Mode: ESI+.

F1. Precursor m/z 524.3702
{104.107, 46 = C5H14NO+ / 184.073, 100 = C5H15NO4P+ / 258.110, 3 / 341.305, 4 / 506.361, 14 = C26H53NO6P+ (H2O lost) / 524.372, 33 = C26H55NO7P+ (precursor)}
Best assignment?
LPC 18:0, C26H54NO7P, [M+H]+; lysophosphatidylcholine by its class-specific fragments. Branching and the place of the chain on the backbone are not determined. Retention time: 9.0 min.

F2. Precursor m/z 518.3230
{104.107, 43 = C5H14NO+ / 184.073, 100 = C5H15NO4P+ / 258.110, 3 / 335.258, 2 / 375.172, 3 / 431.235, 3 / 500.314, 10 = C26H47NO6P+ (H2O lost) / 518.325, 21 = C26H49NO7P+ (precursor)}
Best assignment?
lysophosphatidylcholine; LPC 18:3; C26H48NO7P; [M+H]+. Double-bond position and branching are not determined. Retention time: 6.1 min.

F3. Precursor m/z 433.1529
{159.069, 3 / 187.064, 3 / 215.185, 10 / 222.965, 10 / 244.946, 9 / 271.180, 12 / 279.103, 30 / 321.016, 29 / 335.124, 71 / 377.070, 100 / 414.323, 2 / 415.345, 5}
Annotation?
Not annotated. Retention time: 7.6 min.

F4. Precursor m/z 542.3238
{104.107, 27 = C5H14NO+ / 184.073, 100 = C5H15NO4P+ / 524.314, 6 = C28H47NO6P+ (H2O lost) / 542.326, 11 = C28H49NO7P+ (precursor)}
What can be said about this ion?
Level 3: LPC 20:5 | C28H48NO7P | [M+H]+. Retention time: 5.8 min.

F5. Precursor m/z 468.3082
{104.107, 48 = C5H14NO+ / 184.073, 100 = C5H15NO4P+ / 258.110, 3 / 285.243, 4 = C17H33O3+ / 450.299, 11 = C22H45NO6P+ (H2O lost) / 468.309, 30 = C22H47NO7P+ (precursor)}
Which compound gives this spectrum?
lysophosphatidylcholine; LPC 14:0; C22H46NO7P; [M+H]+. The spectrum gives chain length, not branching or attachment site. Retention time: 6.3 min.

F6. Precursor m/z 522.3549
{104.107, 47 = C5H14NO+ / 184.073, 100 = C5H15NO4P+ / 258.110, 2 / 339.289, 3 / 504.345, 12 = C26H51NO6P+ (H2O lost) / 522.356, 27 = C26H53NO7P+ (precursor)}
Identity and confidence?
Level 3: LPC 18:1 | C26H52NO7P | [M+H]+. Double-bond position and branching are not determined. Retention time: 8.0 min.

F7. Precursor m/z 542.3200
{146.982, 66 = C2H5NaO4P+ / 337.274, 31 = C21H37O3+ / 359.256, 8 = C21H36NaO3+ / 483.248, 100 = C23H41NaO7P+ (C3H9N lost) / 542.322, 32 = C26H50NNaO7P+ (precursor)}
Which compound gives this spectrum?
C26H50NNaO7P+; most likely C26H50NO7P as [M+Na]+. No structure assigned. Class: Glycerophospholipids. (p = 0.96). Retention time: 6.6 min.

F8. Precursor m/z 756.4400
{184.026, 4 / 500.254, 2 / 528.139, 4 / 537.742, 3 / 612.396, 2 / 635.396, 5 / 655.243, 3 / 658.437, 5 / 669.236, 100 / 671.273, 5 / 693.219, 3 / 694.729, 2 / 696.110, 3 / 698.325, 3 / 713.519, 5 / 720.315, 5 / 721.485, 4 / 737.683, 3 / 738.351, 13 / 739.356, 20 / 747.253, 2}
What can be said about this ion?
Unassigned. Retention time: 8.3 min.

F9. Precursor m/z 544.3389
{104.107, 48 = C5H14NO+ / 184.073, 100 = C5H15NO4P+ / 258.110, 3 / 484.252, 4 / 485.254, 5 / 526.330, 9 = C28H49NO6P+ (H2O lost) / 544.340, 19 = C28H51NO7P+ (precursor)}
What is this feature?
[M+H]+ of LPC 20:4, C28H50NO7P (rule-based lipid annotation). Double-bond position and branching are not determined. Retention time: 6.8 min.

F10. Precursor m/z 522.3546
{104.107, 47 = C5H14NO+ / 184.074, 100 = C5H15NO4P+ / 258.110, 3 / 339.290, 3 / 504.346, 12 = C26H51NO6P+ (H2O lost) / 522.356, 28 = C26H53NO7P+ (precursor)}
Annotation?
[M+H]+ of LPC 18:1, C26H52NO7P (rule-based lipid annotation). The chain is known only by its carbons and double bonds. Retention time: 7.9 min.

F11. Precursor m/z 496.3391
{104.107, 44 = C5H14NO+ / 184.073, 100 = C5H15NO4P+ / 258.110, 3 / 313.274, 3 / 478.330, 10 = C24H49NO6P+ (H2O lost) / 496.340, 25 = C24H51NO7P+ (precursor)}
What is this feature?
Lipid: LPC 16:0 (C24H50NO7P, [M+H]+). Branching and the place of the chain on the backbone are not determined. Retention time: 7.8 min.

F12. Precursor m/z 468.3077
{104.107, 46 = C5H14NO+ / 184.073, 100 = C5H15NO4P+ / 258.110, 3 / 285.243, 4 = C17H33O3+ / 450.298, 11 = C22H45NO6P+ (H2O lost) / 468.309, 31 = C22H47NO7P+ (precursor)}
What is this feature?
Lipid: LPC 14:0 (C22H46NO7P, [M+H]+). Retention time: 6.1 min.

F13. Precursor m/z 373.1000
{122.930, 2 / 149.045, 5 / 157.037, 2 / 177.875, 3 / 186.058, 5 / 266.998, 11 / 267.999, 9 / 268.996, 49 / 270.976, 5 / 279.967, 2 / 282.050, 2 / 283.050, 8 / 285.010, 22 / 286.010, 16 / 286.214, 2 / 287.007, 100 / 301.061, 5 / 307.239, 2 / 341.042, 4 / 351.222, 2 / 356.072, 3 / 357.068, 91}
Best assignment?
Not annotated. Retention time: 8.6 min.

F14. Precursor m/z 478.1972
{193.098, 3 / 269.129, 6 = C16H17N2O2+ / 271.108, 8 = C15H15N2O3+ / 285.124, 3 / 297.123, 44 = C17H17N2O3+ / 353.027, 5 / 387.158, 6 = C25H23O4+ (CH5N3O2 lost) / 390.182, 8 = C23H24N3O3+ (C3H4O3 lost) / 418.176, 3 / 432.192, 6 = C25H26N3O4+ (CH2O2 lost) / 450.203, 100 = C25H28N3O5+ (CO lost) / 460.187, 87 = C26H26N3O5+ (H2O lost) / 478.197, 46 = C26H28N3O6+ (precursor)}
What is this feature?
Composition C26H28N3O6+; not identified further. Class: Tetrapyrroles and derivatives. (p = 1.00). Retention time: 2.3 min.
Structure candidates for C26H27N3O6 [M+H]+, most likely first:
C=CC1=C(C)C(=O)N=C1C=c1[nH]c(=Cc2[nH]c(C=O)c(C)c2CCC(=O)O)c(CCC(=O)O)c1C (in silico) 6%
C=CC1=C(C)C(C=c2[nH]c(=Cc3[nH]c(C=O)c(C)c3CCC(=O)O)c(CCC(=O)O)c2C)=NC1=O (in silico) 6%
not listed 88%

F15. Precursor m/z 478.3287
{95.085, 1 / 125.000, 4 = C2H6O4P+ / 163.016, 8 = C5H8O4P+ / 166.063, 1 / 181.027, 3 = C5H10O5P+ / 184.074, 2 = C5H15NO4P+ / 239.238, 1 = C16H31O+ / 283.264, 1 = C18H35O2+ / 419.257, 21 = C21H40O6P+ (C3H9N lost) / 420.261, 4 / 478.330, 100 = C24H49NO6P+ (precursor)}
Identity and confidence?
Composition C24H49NO6P+; not identified further. Class: Glycerophospholipids. (p = 0.99). Retention time: 7.5 min.

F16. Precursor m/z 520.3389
{104.107, 44 = C5H14NO+ / 184.073, 100 = C5H15NO4P+ / 258.110, 3 / 337.274, 3 / 502.330, 10 = C26H49NO6P+ (H2O lost) / 520.340, 22 = C26H51NO7P+ (precursor)}
Identity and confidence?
Level 3: LPC 18:2 | C26H50NO7P | [M+H]+. Retention time: 7.1 min.

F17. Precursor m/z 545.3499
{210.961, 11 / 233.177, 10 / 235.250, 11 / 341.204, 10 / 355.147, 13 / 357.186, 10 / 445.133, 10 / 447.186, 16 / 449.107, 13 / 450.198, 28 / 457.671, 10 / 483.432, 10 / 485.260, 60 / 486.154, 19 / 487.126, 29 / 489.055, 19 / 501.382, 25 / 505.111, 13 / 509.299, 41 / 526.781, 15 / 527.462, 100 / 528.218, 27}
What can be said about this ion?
Not annotated. Retention time: 5.1 min.

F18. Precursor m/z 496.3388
{104.107, 49 = C5H14NO+ / 184.073, 100 = C5H15NO4P+ / 258.110, 3 / 313.274, 4 / 478.330, 10 = C24H49NO6P+ (H2O lost) / 496.340, 29 = C24H51NO7P+ (precursor)}
Annotation?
lysophosphatidylcholine; LPC 16:0; C24H50NO7P; [M+H]+. The spectrum gives chain length, not branching or attachment site. Retention time: 7.6 min.

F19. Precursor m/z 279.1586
{95.085, 8 = C7H11+ / 109.101, 7 = C8H13+ / 123.117, 4 = C9H15+ / 137.133, 5 = C10H17+ / 149.023, 100 = C8H5O3+ / 173.132, 2 / 229.924, 6 / 261.222, 5 / 279.159, 3 = C16H23O4+ (precursor)}
What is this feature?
Tentative: Dibutyl phthalate (C16H22O4, [M+H]+), CCCCOC(=O)c1ccccc1C(=O)OCCCC, or a close isomer. Retention time: 8.7 min.

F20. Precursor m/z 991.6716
{104.107, 53 = C5H14NO+ / 105.110, 2 / 125.000, 2 / 184.074, 91 = C5H15NO4P+ / 185.077, 5 / 258.111, 3 / 313.274, 2 / 478.331, 16 / 479.334, 5 / 496.341, 100 / 497.344, 31}
Annotation?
Composition C48H101N2O14P2+; not identified further. Class: Glycerophospholipids. (p = 0.98). Retention time: 7.5 min.

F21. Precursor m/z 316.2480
{95.085, 1 / 130.967, 5 / 144.102, 2 = C7H14NO2+ / 148.977, 13 / 155.143, 5 = C10H19O+ / 158.973, 3 / 164.931, 1 / 173.154, 1 / 187.113, 1 / 188.116, 2 / 231.922, 1 / 247.980, 1 / 254.211, 1 / 255.214, 1 / 257.175, 27 = C14H25O4+ (C3H9N lost) / 265.991, 12 / 266.993, 1 / 275.987, 2 / 292.945, 2 / 298.007, 1 / 316.248, 100 = C17H34NO4+ (precursor)}
Best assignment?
Composition C17H34NO4+; not identified further. (p = 1.00). Retention time: 3.5 min.

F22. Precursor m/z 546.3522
{104.107, 20 = C5H14NO+ / 146.982, 58 = C2H5NaO4P+ / 341.305, 38 = C21H41O3+ / 487.280, 100 = C23H45NaO7P+ (C3H9N lost) / 527.407, 3 / 546.360, 17}
Which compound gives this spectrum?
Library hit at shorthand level: LPC 18:0 | C26H54NO7P | [M+Na]+. The spectrum gives chain length, not branching or attachment site. (lysophosphatidylcholine). Retention time: 8.9 min.

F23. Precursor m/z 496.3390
{104.107, 43 = C5H14NO+ / 184.073, 100 = C5H15NO4P+ / 258.110, 3 / 313.274, 3 / 478.330, 11 = C24H49NO6P+ (H2O lost) / 496.340, 27 = C24H51NO7P+ (precursor)}
Annotation?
[M+H]+ of LPC 16:0, C24H50NO7P (rule-based lipid annotation). Retention time: 8.4 min.

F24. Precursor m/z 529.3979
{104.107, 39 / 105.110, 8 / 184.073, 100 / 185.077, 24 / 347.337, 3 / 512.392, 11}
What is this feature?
No confident match or formula. Retention time: 7.8 min.

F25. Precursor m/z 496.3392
{104.107, 42 = C5H14NO+ / 184.073, 100 = C5H15NO4P+ / 258.110, 3 / 313.274, 4 / 478.330, 10 = C24H49NO6P+ (H2O lost) / 496.340, 25 = C24H51NO7P+ (precursor)}
Which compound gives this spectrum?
[M+H]+ of LPC 16:0, C24H50NO7P (rule-based lipid annotation). Retention time: 8.1 min.

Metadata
Sample origin: Homo sapiens
Acquired on: LTQ Velos ETD
Sample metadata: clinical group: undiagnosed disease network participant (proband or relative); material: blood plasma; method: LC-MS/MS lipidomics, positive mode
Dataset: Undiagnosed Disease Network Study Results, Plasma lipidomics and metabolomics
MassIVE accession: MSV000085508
